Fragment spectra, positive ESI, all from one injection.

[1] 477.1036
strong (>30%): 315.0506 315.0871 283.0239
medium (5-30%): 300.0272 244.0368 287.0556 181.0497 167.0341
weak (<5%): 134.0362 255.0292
Likely formula C22H20O12 ([M+H]+, ion C22H21O12+). Class: Isoflavonoids. CE 27.5.
Assigned peaks: 167.0341: C8H7O4+ | 181.0497: C9H9O4+ | 287.0556: C15H11O6+ | 300.0272: C15H8O7+• | 315.0506: C16H11O7+ | 315.0871: C17H15O6+

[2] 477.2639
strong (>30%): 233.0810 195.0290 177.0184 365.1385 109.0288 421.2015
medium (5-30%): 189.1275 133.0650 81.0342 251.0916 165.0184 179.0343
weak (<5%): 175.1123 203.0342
Likely formula C30H36O5 ([M+H]+, ion C30H37O5+). Class: Flavonoids. CE 27.5.
Assigned peaks: 81.0342: C5H5O+ | 109.0288: C6H5O2+ | 133.0650: C9H9O+ | 165.0184: C8H5O4+ | 175.1123: C12H15O+ | 177.0184: C9H5O4+ | 179.0343: C9H7O4+ | 189.1275: C13H17O+ | 195.0290: C9H7O5+ | 233.0810: C13H13O4+ | 251.0916: C13H15O5+ | 365.1385: C22H21O5+ | 421.2015: C26H29O5+
Possible structures for C30H36O5 [M+H]+ (probability): CC(C)=CCc1cc(C2CC(=O)c3c(O)c(CC=C(C)C)c(O)c(CC=C(C)C)c3O2)ccc1O: 44% | CC(C)=CCc1ccc(C2CC(=O)c3c(O)c(CC=C(C)C)c(O)c(CC=C(C)C)c3O2)cc1O: 3% | not listed: 53%

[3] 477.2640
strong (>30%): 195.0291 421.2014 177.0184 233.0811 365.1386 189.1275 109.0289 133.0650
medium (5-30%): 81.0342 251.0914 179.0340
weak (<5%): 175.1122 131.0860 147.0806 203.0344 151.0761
Likely formula C30H36O5 ([M+H]+, ion C30H37O5+). Class: Flavonoids. CE 27.5.
Assigned peaks: 81.0342: C5H5O+ | 109.0289: C6H5O2+ | 131.0860: C10H11+ | 133.0650: C9H9O+ | 175.1122: C12H15O+ | 177.0184: C9H5O4+ | 179.0340: C9H7O4+ | 189.1275: C13H17O+ | 195.0291: C9H7O5+ | 233.0811: C13H13O4+ | 251.0914: C13H15O5+ | 365.1386: C22H21O5+ | 421.2014: C26H29O5+
Possible structures for C30H36O5 [M+H]+ (probability): CC(C)=CCc1cc(C2CC(=O)c3c(O)c(CC=C(C)C)c(O)c(CC=C(C)C)c3O2)ccc1O: 44% | CC(C)=CCc1ccc(C2CC(=O)c3c(O)c(CC=C(C)C)c(O)c(CC=C(C)C)c3O2)cc1O: 3% | not listed: 53%

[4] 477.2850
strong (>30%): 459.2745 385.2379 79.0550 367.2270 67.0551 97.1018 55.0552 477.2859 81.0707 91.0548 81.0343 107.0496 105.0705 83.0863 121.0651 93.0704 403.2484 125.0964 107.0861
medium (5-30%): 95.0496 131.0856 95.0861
Ion formula C27H41O7+; adduct and structure open. CE 27.5.
Assigned peaks: 55.0552: C4H7+ | 67.0551: C5H7+ | 79.0550: C6H7+ | 81.0343: C5H5O+ | 81.0707: C6H9+ | 83.0863: C6H11+ | 91.0548: C7H7+ | 93.0704: C7H9+ | 95.0496: C6H7O+ | 95.0861: C7H11+ | 97.1018: C7H13+ | 105.0705: C8H9+ | 107.0496: C7H7O+ | 107.0861: C8H11+ | 121.0651: C8H9O+ | 125.0964: C8H13O+ | 131.0856: C10H11+ | 367.2270: C24H31O3+ | 385.2379: C24H33O4+ | 403.2484: C24H35O5+ | 459.2745: C27H39O6+ | 477.2859: C27H41O7+ precursor

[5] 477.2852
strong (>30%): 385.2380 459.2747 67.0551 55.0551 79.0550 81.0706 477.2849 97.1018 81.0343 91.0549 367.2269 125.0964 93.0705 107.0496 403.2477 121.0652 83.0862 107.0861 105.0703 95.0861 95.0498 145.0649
Ion formula C27H41O7+; adduct and structure open. CE 27.5.
Assigned peaks: 55.0551: C4H7+ | 67.0551: C5H7+ | 79.0550: C6H7+ | 81.0343: C5H5O+ | 81.0706: C6H9+ | 83.0862: C6H11+ | 91.0549: C7H7+ | 93.0705: C7H9+ | 95.0498: C6H7O+ | 95.0861: C7H11+ | 97.1018: C7H13+ | 105.0703: C8H9+ | 107.0496: C7H7O+ | 107.0861: C8H11+ | 121.0652: C8H9O+ | 125.0964: C8H13O+ | 145.0649: C10H9O+ | 367.2269: C24H31O3+ | 385.2380: C24H33O4+ | 403.2477: C24H35O5+ | 459.2747: C27H39O6+ | 477.2849: C27H41O7+ precursor

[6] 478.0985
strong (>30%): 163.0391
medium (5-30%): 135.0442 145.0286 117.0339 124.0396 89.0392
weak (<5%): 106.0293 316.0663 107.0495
Formula C21H16O12 ([M+NH4]+), rings plus double bonds: 14. No structure assigned. CE 27.5.
Assigned peaks: 89.0392: C7H5+ | 117.0339: C8H5O+ | 135.0442: C8H7O2+ | 145.0286: C9H5O2+ | 163.0391: C9H7O3+ | 316.0663: C12H14NO9+

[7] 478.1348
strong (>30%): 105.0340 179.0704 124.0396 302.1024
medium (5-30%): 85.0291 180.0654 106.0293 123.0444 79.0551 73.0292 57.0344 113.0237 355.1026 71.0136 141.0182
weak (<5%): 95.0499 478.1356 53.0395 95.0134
Tentative composition C22H24NO11+. CE 27.5.
Assigned peaks: 57.0344: C3H5O+ | 71.0136: C3H3O2+ | 73.0292: C3H5O2+ | 79.0551: C6H7+ | 85.0291: C4H5O2+ | 95.0499: C6H7O+ | 105.0340: C7H5O+ | 106.0293: C6H4NO+ | 113.0237: C5H5O3+ | 123.0444: C7H7O2+ | 124.0396: C6H6NO2+ | 141.0182: C6H5O4+ | 179.0704: C10H11O3+ | 180.0654: C9H10NO3+ | 302.1024: C16H16NO5+ | 355.1026: C16H19O9+ | 478.1356: C22H24NO11+ precursor

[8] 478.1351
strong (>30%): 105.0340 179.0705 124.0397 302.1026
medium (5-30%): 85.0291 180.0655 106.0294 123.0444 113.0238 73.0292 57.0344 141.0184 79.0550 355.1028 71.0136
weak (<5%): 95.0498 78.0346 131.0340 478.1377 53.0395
Tentative composition C22H24NO11+. CE 27.5.
Assigned peaks: 57.0344: C3H5O+ | 71.0136: C3H3O2+ | 73.0292: C3H5O2+ | 79.0550: C6H7+ | 85.0291: C4H5O2+ | 95.0498: C6H7O+ | 105.0340: C7H5O+ | 106.0294: C6H4NO+ | 113.0238: C5H5O3+ | 123.0444: C7H7O2+ | 124.0397: C6H6NO2+ | 141.0184: C6H5O4+ | 179.0705: C10H11O3+ | 180.0655: C9H10NO3+ | 302.1026: C16H16NO5+ | 355.1028: C16H19O9+ | 478.1377: C22H24NO11+ precursor

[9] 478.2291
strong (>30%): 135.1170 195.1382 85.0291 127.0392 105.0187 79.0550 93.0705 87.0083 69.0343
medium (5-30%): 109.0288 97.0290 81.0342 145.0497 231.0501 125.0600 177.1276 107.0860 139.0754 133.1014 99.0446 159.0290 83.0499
Likely formula C21H32O11 ([M+NH4]+, ion C21H36NO11+). CE 27.5.
Assigned peaks: 69.0343: C4H5O+ | 79.0550: C6H7+ | 81.0342: C5H5O+ | 83.0499: C5H7O+ | 85.0291: C4H5O2+ | 87.0083: C3H3O3+ | 93.0705: C7H9+ | 97.0290: C5H5O2+ | 99.0446: C5H7O2+ | 105.0187: C3H5O4+ | 107.0860: C8H11+ | 109.0288: C6H5O2+ | 125.0600: C7H9O2+ | 127.0392: C6H7O3+ | 133.1014: C10H13+ | 135.1170: C10H15+ | 139.0754: C8H11O2+ | 145.0497: C6H9O4+ | 159.0290: C6H7O5+ | 177.1276: C12H17O+ | 195.1382: C12H19O2+ | 231.0501: C9H11O7+
Possible structures for C21H32O11 [M+NH4]+ (probability): CCC=CCC1C(CC(=O)O)CCC1OC1OC(COC(=O)CC(=O)O)C(O)C(O)C1O (in silico): 12% | not listed: 88%

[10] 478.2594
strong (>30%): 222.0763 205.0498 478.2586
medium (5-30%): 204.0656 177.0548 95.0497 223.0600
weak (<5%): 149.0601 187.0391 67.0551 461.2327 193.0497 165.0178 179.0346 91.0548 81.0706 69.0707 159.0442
Tentative composition C29H36NO5+. CE 27.5.
Assigned peaks: 67.0551: C5H7+ | 95.0497: C6H7O+ | 149.0601: C9H9O2+ | 177.0548: C10H9O3+ | 187.0391: C11H7O3+ | 204.0656: C11H10NO3+ | 205.0498: C11H9O4+ | 222.0763: C11H12NO4+ | 223.0600: C11H11O5+ | 461.2327: C29H33O5+ | 478.2586: C29H36NO5+ precursor

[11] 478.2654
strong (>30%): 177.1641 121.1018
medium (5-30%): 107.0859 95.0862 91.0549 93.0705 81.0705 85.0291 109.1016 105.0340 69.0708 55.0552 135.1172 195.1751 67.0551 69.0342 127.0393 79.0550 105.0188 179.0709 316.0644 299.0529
Likely formula C22H36O10 ([M+NH4]+, ion C22H40NO10+). CE 27.5.
Assigned peaks: 55.0552: C4H7+ | 67.0551: C5H7+ | 69.0342: C4H5O+ | 69.0708: C5H9+ | 79.0550: C6H7+ | 81.0705: C6H9+ | 85.0291: C4H5O2+ | 91.0549: C7H7+ | 93.0705: C7H9+ | 95.0862: C7H11+ | 105.0188: C3H5O4+ | 105.0340: C7H5O+ | 107.0859: C8H11+ | 109.1016: C8H13+ | 121.1018: C9H13+ | 127.0393: C6H7O3+ | 135.1172: C10H15+ | 177.1641: C13H21+ | 179.0709: C10H11O3+ | 195.1751: C13H23O+

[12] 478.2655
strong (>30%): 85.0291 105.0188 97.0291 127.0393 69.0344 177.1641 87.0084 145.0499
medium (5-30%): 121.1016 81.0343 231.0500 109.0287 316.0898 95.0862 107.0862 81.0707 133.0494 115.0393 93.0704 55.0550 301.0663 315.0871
Likely formula C22H36O10 ([M+NH4]+, ion C22H40NO10+). CE 27.5.
Assigned peaks: 55.0550: C4H7+ | 69.0344: C4H5O+ | 81.0343: C5H5O+ | 81.0707: C6H9+ | 85.0291: C4H5O2+ | 87.0084: C3H3O3+ | 93.0704: C7H9+ | 95.0862: C7H11+ | 97.0291: C5H5O2+ | 105.0188: C3H5O4+ | 107.0862: C8H11+ | 109.0287: C6H5O2+ | 115.0393: C5H7O3+ | 121.1016: C9H13+ | 127.0393: C6H7O3+ | 133.0494: C5H9O4+ | 145.0499: C6H9O4+ | 177.1641: C13H21+ | 231.0500: C9H11O7+

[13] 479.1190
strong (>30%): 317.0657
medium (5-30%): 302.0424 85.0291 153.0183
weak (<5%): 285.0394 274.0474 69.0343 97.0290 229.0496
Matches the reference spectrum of Isorhamnetin-3-O-glucoside. Formula C22H22O12, ion [M+H]+, structure COc1cc(-c2oc3cc(O)cc(O)c3c(=O)c2OC2OC(CO)C(O)C(O)C2O)ccc1O. Isomers are not excluded. Belongs to Phenylpropanoids and polyketides / Flavonoids. CE 27.5.
Assigned peaks: 69.0343: C4H5O+ | 85.0291: C4H5O2+ | 97.0290: C5H5O2+ | 153.0183: C7H5O4+ | 229.0496: C13H9O4+ | 285.0394: C15H9O6+ | 302.0424: C15H10O7+• | 317.0657: C16H13O7+

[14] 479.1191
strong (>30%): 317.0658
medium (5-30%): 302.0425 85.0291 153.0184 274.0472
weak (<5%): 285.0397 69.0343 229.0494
C22H22O12, seen as [M+H]+. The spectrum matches Isorhamnetin-3-O-glucoside, c1(O)cc(O)c2c(=O)c(OC3OC(CO)C(O)C(O)C3O)c(-c3ccc(O)c(OC)c3)oc2c1 (MSI level 2). Regioisomers cannot be ruled out by MS2. CE 27.5.
Assigned peaks: 69.0343: C4H5O+ | 85.0291: C4H5O2+ | 153.0184: C7H5O4+ | 229.0494: C13H9O4+ | 285.0397: C15H9O6+ | 302.0425: C15H10O7+• | 317.0658: C16H13O7+

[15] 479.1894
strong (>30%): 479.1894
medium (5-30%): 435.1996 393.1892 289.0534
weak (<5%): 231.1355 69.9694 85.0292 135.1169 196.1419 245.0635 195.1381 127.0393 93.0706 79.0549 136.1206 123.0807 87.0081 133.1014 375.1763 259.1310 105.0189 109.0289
Likely formula C22H32O10 ([M+Na]+, ion C22H32NaO10+). CE 27.5.
Assigned peaks: 79.0549: C6H7+ | 85.0292: C4H5O2+ | 87.0081: C3H3O3+ | 93.0706: C7H9+ | 105.0189: C3H5O4+ | 109.0289: C6H5O2+ | 123.0807: C8H11O+ | 127.0393: C6H7O3+ | 133.1014: C10H13+ | 135.1169: C10H15+ | 195.1381: C12H19O2+ | 231.1355: C13H20NaO2+ | 245.0635: C8H14NaO7+ | 259.1310: C14H20NaO3+ | 289.0534: C9H14NaO9+ | 393.1892: C19H30NaO7+ | 435.1996: C21H32NaO8+ | 479.1894: C22H32NaO10+ precursor
Possible structures for C22H32O10 [M+Na]+ (probability): CC1=CC(=O)CC(C)(C)C1C=CC(C)OC1OC(COC(=O)CC(=O)O)C(O)C(O)C1O (in silico): 10% | not listed: 90%

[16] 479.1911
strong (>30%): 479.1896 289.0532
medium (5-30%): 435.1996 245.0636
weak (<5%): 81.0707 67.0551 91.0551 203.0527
Likely formula C22H32O10 ([M+Na]+, ion C22H32NaO10+). CE 27.5.
Assigned peaks: 245.0636: C8H14NaO7+ | 289.0532: C9H14NaO9+ | 435.1996: C21H32NaO8+ | 479.1896: C22H32NaO10+ precursor
Possible structures for C22H32O10 [M+Na]+ (probability): CC1=CC(=O)CC(C)(C)C1C=CC(C)OC1OC(COC(=O)CC(=O)O)C(O)C(O)C1O (in silico): 16% | CC(=O)C=CC1C(C)=CC(OC2OC(COC(=O)CC(=O)O)C(O)C(O)C2O)CC1(C)C (in silico): 3% | not listed: 81%

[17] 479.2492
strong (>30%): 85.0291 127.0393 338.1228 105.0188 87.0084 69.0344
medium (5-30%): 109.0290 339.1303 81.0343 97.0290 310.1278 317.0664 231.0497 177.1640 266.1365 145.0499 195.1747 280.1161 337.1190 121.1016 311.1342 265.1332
Likely formula C22H38O11 ([M+H]+, ion C22H39O11+). CE 27.5.
Assigned peaks: 69.0344: C4H5O+ | 81.0343: C5H5O+ | 85.0291: C4H5O2+ | 87.0084: C3H3O3+ | 97.0290: C5H5O2+ | 105.0188: C3H5O4+ | 109.0290: C6H5O2+ | 121.1016: C9H13+ | 127.0393: C6H7O3+ | 145.0499: C6H9O4+ | 177.1640: C13H21+ | 195.1747: C13H23O+ | 231.0497: C9H11O7+ | 311.1342: C12H23O9+

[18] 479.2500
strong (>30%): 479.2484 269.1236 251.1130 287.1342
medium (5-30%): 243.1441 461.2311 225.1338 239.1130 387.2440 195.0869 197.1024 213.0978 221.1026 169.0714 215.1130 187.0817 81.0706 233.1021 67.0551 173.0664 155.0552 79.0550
Unassigned. CE 27.5.

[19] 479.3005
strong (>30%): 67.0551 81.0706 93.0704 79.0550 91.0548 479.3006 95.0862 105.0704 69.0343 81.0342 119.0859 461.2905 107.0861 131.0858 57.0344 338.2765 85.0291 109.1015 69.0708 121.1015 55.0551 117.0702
Ion formula C27H43O7+; adduct and structure open. CE 27.5.
Assigned peaks: 55.0551: C4H7+ | 57.0344: C3H5O+ | 67.0551: C5H7+ | 69.0343: C4H5O+ | 69.0708: C5H9+ | 79.0550: C6H7+ | 81.0342: C5H5O+ | 81.0706: C6H9+ | 85.0291: C4H5O2+ | 91.0548: C7H7+ | 93.0704: C7H9+ | 95.0862: C7H11+ | 105.0704: C8H9+ | 107.0861: C8H11+ | 109.1015: C8H13+ | 117.0702: C9H9+ | 119.0859: C9H11+ | 121.1015: C9H13+ | 131.0858: C10H11+ | 461.2905: C27H41O6+ | 479.3006: C27H43O7+ precursor

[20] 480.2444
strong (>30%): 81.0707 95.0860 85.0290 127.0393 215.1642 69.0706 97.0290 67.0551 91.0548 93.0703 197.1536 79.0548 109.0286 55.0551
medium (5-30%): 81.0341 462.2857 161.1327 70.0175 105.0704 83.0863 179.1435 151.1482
Likely formula C21H34O11 ([M+NH4]+, ion C21H38NO11+). CE 27.5.
Assigned peaks: 55.0551: C4H7+ | 67.0551: C5H7+ | 69.0706: C5H9+ | 79.0548: C6H7+ | 81.0341: C5H5O+ | 81.0707: C6H9+ | 83.0863: C6H11+ | 85.0290: C4H5O2+ | 91.0548: C7H7+ | 93.0703: C7H9+ | 95.0860: C7H11+ | 97.0290: C5H5O2+ | 105.0704: C8H9+ | 109.0286: C6H5O2+ | 127.0393: C6H7O3+ | 151.1482: C11H19+ | 161.1327: C12H17+ | 179.1435: C12H19O+ | 197.1536: C12H21O2+ | 215.1642: C12H23O3+

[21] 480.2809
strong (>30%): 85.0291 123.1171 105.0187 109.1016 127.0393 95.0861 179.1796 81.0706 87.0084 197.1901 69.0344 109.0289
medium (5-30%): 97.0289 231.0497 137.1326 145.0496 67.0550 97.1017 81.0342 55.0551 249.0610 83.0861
Likely formula C22H38O10 ([M+NH4]+, ion C22H42NO10+). CE 27.5.
Assigned peaks: 55.0551: C4H7+ | 67.0550: C5H7+ | 69.0344: C4H5O+ | 81.0342: C5H5O+ | 81.0706: C6H9+ | 83.0861: C6H11+ | 85.0291: C4H5O2+ | 87.0084: C3H3O3+ | 95.0861: C7H11+ | 97.0289: C5H5O2+ | 97.1017: C7H13+ | 105.0187: C3H5O4+ | 109.0289: C6H5O2+ | 109.1016: C8H13+ | 123.1171: C9H15+ | 127.0393: C6H7O3+ | 137.1326: C10H17+ | 145.0496: C6H9O4+ | 179.1796: C13H23+ | 197.1901: C13H25O+ | 231.0497: C9H11O7+ | 249.0610: C9H13O8+

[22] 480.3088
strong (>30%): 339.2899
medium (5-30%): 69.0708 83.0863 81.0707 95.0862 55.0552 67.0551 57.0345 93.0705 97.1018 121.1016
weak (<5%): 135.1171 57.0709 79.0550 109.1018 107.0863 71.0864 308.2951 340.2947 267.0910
[M+H]+ of LPE 18:1, C23H46NO7P (rule-based lipid annotation). CE 27.5.
Assigned peaks: 55.0552: C4H7+ | 57.0345: C3H5O+ | 57.0709: C4H9+ | 67.0551: C5H7+ | 69.0708: C5H9+ | 79.0550: C6H7+ | 81.0707: C6H9+ | 83.0863: C6H11+ | 93.0705: C7H9+ | 95.0862: C7H11+ | 97.1018: C7H13+ | 107.0863: C8H11+ | 109.1018: C8H13+ | 121.1016: C9H13+ | 135.1171: C10H15+ | 339.2899: C21H39O3+

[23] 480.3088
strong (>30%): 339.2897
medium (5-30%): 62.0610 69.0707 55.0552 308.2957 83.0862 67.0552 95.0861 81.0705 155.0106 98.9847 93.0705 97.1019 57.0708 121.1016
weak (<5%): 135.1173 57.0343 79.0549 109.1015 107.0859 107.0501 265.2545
Lipid: LPE 18:1 (C23H46NO7P, [M+H]+). CE 27.5.
Assigned peaks: 55.0552: C4H7+ | 57.0343: C3H5O+ | 57.0708: C4H9+ | 62.0610: C2H8NO+ | 67.0552: C5H7+ | 69.0707: C5H9+ | 79.0549: C6H7+ | 81.0705: C6H9+ | 83.0862: C6H11+ | 93.0705: C7H9+ | 95.0861: C7H11+ | 97.1019: C7H13+ | 98.9847: H4O4P+ | 107.0859: C8H11+ | 109.1015: C8H13+ | 121.1016: C9H13+ | 135.1173: C10H15+ | 155.0106: C3H8O5P+ | 308.2957: C20H38NO+ | 339.2897: C21H39O3+

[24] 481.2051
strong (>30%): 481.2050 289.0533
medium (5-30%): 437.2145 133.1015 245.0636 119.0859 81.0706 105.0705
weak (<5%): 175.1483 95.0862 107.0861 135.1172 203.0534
Likely formula C22H34O10 ([M+Na]+, ion C22H34NaO10+). CE 27.5.
Assigned peaks: 81.0706: C6H9+ | 95.0862: C7H11+ | 105.0705: C8H9+ | 119.0859: C9H11+ | 133.1015: C10H13+ | 175.1483: C13H19+ | 245.0636: C8H14NaO7+ | 289.0533: C9H14NaO9+ | 437.2145: C21H34NaO8+ | 481.2050: C22H34NaO10+ precursor

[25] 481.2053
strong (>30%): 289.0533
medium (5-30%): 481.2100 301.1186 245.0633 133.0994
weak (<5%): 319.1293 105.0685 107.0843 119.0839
Likely formula C22H34O10 ([M+Na]+, ion C22H34NaO10+). CE 27.5.
Assigned peaks: 245.0633: C8H14NaO7+ | 289.0533: C9H14NaO9+ | 481.2100: C22H34NaO10+ precursor

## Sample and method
Species named by the depositors: Rhynchosia volubilis
Instrument: Q Exactive
Study: Reference metabolome of Rhynchosia volubilis, several tissues, redundant spectra removed
